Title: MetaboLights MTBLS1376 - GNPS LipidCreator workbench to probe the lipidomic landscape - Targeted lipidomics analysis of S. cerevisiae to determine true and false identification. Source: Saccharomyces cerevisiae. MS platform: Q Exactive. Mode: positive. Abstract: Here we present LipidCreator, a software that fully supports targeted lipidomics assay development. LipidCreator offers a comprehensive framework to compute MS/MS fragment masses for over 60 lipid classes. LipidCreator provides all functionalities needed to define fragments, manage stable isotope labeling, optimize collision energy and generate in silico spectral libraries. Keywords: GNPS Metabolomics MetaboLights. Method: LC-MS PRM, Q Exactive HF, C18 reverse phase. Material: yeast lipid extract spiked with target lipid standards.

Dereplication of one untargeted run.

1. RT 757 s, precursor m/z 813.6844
712.4797 | 157; 698.6167 | 61; 555.7085 | 51; 489.0064 | 57; 451.6709 | 55; 369.0708 | 60; 364.7322 | 49; 245.9438 | 46; 209.2041 | 45; 199.1541 | 47; 184.0733 | 999 "C5H15NO4P+"; 84.1018 | 46
Annotation: Fragments are those of a sphingomyelin. Mass fits SM 42:2;O2, C47H93N2O6P, as [M+H]+.

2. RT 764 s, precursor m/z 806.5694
806.5700 | 34 "C46H81NO8P+ (precursor)"; 719.4591 | 999; 229.9803 | 42; 211.9541 | 26; 211.9458 | 36; 211.9371 | 35; 211.9282 | 34; 211.9068 | 231; 184.0733 | 546 "C5H15NO4P+"
Annotation: phosphatidylcholine; PC 38:6; C46H80NO8P; [M+H]+.

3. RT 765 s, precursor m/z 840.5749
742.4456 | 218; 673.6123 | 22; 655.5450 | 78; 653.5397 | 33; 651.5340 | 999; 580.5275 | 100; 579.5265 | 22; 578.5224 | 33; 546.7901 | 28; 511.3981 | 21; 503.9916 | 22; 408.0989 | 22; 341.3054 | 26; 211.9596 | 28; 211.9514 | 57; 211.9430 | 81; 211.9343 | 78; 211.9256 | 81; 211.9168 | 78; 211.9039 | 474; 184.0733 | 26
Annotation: Fragments are those of a phosphatidylglycerol (or its isomer BMP). Mass fits PG 40:6, C46H79O10P, as [M+NH4]+.
